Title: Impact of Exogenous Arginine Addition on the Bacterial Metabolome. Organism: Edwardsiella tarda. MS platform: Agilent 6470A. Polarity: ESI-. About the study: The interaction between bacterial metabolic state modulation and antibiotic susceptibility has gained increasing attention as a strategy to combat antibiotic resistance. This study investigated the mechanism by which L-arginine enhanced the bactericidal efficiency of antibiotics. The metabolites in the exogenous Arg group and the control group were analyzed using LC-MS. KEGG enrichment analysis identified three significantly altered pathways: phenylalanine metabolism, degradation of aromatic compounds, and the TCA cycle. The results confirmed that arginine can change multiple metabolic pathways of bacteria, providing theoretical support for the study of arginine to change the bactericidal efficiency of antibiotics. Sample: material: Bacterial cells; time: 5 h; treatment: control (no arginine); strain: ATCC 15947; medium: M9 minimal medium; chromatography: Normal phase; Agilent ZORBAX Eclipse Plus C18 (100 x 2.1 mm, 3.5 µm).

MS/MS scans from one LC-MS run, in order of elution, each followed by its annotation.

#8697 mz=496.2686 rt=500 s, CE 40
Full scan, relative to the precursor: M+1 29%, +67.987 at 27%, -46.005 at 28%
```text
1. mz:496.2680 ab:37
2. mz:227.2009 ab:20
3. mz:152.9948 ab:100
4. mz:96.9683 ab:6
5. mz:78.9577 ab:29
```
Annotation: The ion is C22H43NO9P-. Class: Glycerophospholipids. Estimated probability 0.98.

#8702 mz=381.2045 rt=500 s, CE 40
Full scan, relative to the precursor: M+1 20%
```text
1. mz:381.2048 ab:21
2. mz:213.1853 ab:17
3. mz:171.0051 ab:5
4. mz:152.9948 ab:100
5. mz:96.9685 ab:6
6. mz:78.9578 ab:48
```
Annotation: Lipid LPA 14:0 (C17H35O7P, [M-H]-); chains and positions are not fixed. Estimated probability 0.93.

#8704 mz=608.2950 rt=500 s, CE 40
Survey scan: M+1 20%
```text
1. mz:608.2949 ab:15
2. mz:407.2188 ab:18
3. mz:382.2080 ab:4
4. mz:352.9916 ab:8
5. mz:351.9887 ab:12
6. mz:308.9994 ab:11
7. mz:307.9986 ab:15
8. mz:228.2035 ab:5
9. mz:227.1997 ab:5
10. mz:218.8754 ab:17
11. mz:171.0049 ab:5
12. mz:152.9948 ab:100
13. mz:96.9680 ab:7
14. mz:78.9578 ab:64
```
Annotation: No annotation.

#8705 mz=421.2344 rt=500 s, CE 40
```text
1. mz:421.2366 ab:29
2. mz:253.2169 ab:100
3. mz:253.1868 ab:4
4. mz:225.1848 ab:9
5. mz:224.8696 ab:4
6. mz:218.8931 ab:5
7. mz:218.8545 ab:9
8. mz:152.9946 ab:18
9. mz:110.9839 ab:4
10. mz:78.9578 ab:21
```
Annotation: Likely formula C20H39O7P ([M-H]-, ion C20H38O7P-). Class: Glycerophospholipids. Estimated probability 0.93.
Ranked candidates for C20H39O7P [M-H]-: CCCCCCC=CCCCCCCCC(=O)OCC(O)COP(=O)(O)OC (in silico) 0.17; CCCCCCC=CCCCCCCCC(=O)OC(CO)COP(=O)(O)OC (in silico) 0.04; something else 0.79

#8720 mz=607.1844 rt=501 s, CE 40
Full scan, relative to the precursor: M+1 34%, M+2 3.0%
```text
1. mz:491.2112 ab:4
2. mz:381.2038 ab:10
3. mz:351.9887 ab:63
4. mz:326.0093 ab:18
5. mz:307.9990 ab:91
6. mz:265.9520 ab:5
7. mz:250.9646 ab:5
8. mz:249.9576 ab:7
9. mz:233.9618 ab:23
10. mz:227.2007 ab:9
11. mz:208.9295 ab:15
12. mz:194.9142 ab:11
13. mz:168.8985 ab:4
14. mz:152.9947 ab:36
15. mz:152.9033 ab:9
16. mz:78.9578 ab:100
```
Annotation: Unknown.

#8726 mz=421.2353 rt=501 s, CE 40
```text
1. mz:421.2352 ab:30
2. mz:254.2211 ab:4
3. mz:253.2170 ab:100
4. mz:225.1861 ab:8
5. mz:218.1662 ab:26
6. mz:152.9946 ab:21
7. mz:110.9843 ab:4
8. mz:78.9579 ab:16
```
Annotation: Likely formula C20H39O7P ([M-H]-, ion C20H38O7P-). Class: Glycerophospholipids. Estimated probability 0.94.
Ranked candidates for C20H39O7P [M-H]-: CCCCCCC=CCCCCCCCC(=O)OCC(O)COP(=O)(O)OC (in silico) 0.17; CCCCCCC=CCCCCCCCC(=O)OC(CO)COP(=O)(O)OC (in silico) 0.04; something else 0.79

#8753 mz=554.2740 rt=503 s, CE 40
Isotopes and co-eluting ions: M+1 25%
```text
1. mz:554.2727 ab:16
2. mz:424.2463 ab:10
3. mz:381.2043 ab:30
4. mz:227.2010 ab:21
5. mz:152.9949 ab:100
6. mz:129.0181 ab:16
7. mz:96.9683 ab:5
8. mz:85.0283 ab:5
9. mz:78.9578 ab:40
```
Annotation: Likely formula C24H46NO11P ([M-H]-, ion C24H45NO11P-). Class: Glycerophospholipids. Estimated probability 0.99.

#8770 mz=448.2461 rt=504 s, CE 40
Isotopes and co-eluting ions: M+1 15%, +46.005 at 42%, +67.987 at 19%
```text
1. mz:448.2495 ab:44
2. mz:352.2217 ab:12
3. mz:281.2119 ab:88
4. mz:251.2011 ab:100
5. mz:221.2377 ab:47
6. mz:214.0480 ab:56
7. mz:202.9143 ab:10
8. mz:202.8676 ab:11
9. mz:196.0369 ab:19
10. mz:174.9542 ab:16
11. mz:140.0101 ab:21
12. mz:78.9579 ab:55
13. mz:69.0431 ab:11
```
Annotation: [M-H]- of LPE 16:2, C21H40NO7P (rule-based lipid annotation). Double-bond position and branching are not determined.

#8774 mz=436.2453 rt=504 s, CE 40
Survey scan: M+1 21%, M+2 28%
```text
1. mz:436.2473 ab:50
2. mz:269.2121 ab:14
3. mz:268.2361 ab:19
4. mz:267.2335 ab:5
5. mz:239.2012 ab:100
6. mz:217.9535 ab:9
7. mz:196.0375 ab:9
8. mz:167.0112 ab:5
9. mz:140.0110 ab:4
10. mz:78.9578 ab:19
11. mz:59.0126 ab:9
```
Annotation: Level 3: LPE 15:1 | C20H40NO7P | [M-H]-. The chain is known only by its carbons and double bonds.

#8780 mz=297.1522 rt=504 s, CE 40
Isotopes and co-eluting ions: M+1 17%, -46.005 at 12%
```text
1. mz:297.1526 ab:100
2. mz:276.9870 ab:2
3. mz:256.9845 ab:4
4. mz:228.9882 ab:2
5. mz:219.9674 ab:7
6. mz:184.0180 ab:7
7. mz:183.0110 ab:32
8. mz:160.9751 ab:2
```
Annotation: The ion is C16H25O3S-. Class: Benzene and substituted derivatives. Estimated probability 1.00.

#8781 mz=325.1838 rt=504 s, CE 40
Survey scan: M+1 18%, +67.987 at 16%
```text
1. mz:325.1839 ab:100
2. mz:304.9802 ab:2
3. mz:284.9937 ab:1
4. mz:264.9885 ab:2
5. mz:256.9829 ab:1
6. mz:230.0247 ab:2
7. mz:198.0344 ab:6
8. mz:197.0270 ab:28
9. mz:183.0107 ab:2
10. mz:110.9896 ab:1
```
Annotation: Likely formula C18H30O3S ([M-H]-, ion C18H29O3S-). Class: Benzene and substituted derivatives. Estimated probability 0.96.
Ranked candidates for C18H30O3S [M-H]-: 4-dodecan-3-ylbenzenesulfonic acid, CCCCCCCCCC(CC)c1ccc(S(=O)(=O)O)cc1 0.28; something else 0.72

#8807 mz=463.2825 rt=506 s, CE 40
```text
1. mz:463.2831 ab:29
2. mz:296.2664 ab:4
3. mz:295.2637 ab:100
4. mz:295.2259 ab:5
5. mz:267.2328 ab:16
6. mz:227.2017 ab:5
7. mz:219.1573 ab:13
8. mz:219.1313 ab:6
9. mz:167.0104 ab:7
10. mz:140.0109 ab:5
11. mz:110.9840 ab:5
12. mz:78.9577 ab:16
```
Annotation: Likely formula C23H45O7P ([M-H]-, ion C23H44O7P-). Class: Glycerophospholipids. Estimated probability 0.91.

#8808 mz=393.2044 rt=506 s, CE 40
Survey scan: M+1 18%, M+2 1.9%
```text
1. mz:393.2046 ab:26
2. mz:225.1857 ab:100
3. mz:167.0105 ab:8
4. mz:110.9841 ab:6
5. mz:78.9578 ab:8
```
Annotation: Ion formula probably C18H34O7P-. Class: Glycerophospholipids. Estimated probability 0.82.

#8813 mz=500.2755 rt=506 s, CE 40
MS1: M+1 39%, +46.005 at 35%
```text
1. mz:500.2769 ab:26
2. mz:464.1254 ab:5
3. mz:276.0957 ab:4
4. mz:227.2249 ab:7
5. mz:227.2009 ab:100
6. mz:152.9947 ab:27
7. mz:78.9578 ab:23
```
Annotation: Not annotated.

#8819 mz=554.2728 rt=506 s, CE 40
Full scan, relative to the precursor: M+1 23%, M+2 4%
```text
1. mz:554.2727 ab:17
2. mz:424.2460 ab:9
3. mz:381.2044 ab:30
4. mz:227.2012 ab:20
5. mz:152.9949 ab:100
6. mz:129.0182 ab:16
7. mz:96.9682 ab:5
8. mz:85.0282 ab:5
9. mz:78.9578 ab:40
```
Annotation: Likely formula C24H46NO11P ([M-H]-, ion C24H45NO11P-). Class: Glycerophospholipids. Estimated probability 0.99.

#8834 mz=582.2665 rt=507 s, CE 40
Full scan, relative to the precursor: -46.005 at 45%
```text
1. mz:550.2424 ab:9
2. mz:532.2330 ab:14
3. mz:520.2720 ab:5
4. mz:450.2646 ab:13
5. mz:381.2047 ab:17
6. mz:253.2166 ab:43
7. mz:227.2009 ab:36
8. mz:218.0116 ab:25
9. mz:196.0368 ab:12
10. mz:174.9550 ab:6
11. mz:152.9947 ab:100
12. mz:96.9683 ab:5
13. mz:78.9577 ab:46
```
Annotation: The ion is C25H45NO12P-. Class: Glycerophospholipids. Another ion of the same compound would help confirm this. Estimated probability 0.96.

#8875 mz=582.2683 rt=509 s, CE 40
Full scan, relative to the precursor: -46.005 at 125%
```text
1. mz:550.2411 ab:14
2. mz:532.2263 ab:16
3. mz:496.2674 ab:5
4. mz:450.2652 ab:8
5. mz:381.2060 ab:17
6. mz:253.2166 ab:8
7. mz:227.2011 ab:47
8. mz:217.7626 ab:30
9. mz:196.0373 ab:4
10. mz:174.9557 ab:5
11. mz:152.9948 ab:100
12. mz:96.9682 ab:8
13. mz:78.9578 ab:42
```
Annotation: The ion is C25H45NO12P-. Class: Glycerophospholipids. Another ion of the same compound would help confirm this. Estimated probability 0.96.

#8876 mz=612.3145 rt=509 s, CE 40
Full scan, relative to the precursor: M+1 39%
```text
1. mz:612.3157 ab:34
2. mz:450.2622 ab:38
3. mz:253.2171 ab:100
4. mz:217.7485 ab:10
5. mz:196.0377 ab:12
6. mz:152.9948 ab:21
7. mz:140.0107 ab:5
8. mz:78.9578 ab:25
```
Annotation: Likely formula C27H52NO12P ([M-H]-, ion C27H51NO12P-). Class: Glycerophospholipids. Estimated probability 0.97.
Ranked candidates for C27H52NO12P [M-H]-: CCCCCCC=CCCCCCCCC(=O)OCC(O)COP(=O)(O)OCCNCC1(O)OCC(O)C(O)C1O (in silico) 0.18; CCCCCCC=CCCCCCCCC(=O)OC(COC1OC(CO)C(O)C(O)C1O)COP(=O)(O)OCCN (in silico) 0.03; something else 0.79

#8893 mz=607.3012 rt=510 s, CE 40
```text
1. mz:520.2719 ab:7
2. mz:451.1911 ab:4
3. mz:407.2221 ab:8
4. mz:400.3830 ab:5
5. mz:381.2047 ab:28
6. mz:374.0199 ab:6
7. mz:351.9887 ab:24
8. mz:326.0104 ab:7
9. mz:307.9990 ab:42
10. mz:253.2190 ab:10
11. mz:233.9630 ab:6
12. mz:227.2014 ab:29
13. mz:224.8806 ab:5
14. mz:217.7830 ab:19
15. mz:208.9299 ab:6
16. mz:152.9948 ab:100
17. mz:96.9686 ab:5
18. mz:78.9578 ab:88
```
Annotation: No confident match or formula.

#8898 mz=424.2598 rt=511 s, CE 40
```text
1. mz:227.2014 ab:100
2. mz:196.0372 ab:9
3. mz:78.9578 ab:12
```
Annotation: Unassigned.

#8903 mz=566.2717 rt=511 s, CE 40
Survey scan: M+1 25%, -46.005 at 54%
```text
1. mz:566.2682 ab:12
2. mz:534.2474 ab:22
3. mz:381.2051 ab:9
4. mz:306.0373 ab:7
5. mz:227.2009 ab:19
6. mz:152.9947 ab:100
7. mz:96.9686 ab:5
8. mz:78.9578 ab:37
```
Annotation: The ion is C25H45NO11P-. Estimated probability 0.94.

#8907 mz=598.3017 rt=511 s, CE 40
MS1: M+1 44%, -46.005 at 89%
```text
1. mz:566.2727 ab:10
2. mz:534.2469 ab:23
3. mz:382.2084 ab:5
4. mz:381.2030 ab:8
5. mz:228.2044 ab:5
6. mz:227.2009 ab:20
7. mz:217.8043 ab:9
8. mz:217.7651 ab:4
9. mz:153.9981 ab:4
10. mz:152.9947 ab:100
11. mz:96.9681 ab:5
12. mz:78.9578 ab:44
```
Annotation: The ion is C26H49NO12P-. Estimated probability 0.93.

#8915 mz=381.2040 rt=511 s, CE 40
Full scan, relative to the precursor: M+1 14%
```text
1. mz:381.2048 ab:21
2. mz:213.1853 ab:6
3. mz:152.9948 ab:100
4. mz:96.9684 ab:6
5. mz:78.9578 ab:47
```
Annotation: Lipid LPA 14:0 (C17H35O7P, [M-H]-); chains and positions are not fixed. Estimated probability 0.93.

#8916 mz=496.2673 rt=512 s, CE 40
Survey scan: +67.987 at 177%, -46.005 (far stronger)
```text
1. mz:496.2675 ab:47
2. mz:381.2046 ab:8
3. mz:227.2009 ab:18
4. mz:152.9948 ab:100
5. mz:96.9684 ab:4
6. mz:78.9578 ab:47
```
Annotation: The ion is C22H43NO9P-. Class: Glycerophospholipids. Estimated probability 0.98.

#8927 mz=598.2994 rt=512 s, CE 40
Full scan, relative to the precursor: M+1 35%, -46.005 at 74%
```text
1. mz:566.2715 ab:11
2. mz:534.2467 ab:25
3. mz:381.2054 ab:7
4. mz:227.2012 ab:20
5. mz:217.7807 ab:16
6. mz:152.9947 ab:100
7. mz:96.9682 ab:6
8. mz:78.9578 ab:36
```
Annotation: The ion is C26H49NO12P-. Estimated probability 0.93.

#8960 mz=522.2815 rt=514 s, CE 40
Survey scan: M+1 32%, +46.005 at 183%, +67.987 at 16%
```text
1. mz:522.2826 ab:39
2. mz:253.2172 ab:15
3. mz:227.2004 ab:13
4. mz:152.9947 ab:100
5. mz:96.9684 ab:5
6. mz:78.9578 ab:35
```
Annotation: Lipid LPS 18:1 (C24H46NO9P, [M-H]-); chains and positions are not fixed. Estimated probability 0.92.

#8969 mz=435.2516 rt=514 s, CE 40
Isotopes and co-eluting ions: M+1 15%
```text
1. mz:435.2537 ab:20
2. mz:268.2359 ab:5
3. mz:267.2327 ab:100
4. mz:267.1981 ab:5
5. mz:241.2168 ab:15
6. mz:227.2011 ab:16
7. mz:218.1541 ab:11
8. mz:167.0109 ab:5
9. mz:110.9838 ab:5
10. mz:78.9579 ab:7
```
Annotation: Lipid LPA 18:1 (C21H41O7P, [M-H]-); chains and positions are not fixed. Estimated probability 0.91.

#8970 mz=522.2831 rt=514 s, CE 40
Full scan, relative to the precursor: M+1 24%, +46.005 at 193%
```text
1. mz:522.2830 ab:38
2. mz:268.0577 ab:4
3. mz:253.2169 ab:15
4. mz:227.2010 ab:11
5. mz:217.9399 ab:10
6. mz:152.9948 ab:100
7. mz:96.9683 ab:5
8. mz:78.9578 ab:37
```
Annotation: Lipid LPS 18:1 (C24H46NO9P, [M-H]-); chains and positions are not fixed. Estimated probability 0.92.

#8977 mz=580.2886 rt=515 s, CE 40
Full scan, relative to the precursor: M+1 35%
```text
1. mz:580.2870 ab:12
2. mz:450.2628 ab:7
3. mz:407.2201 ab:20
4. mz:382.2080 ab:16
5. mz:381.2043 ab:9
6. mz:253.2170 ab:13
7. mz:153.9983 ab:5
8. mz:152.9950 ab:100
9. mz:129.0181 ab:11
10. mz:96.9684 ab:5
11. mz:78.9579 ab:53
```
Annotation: Likely formula C26H48NO11P ([M-H]-, ion C26H47NO11P-). Class: Glycerophospholipids. Estimated probability 0.93.
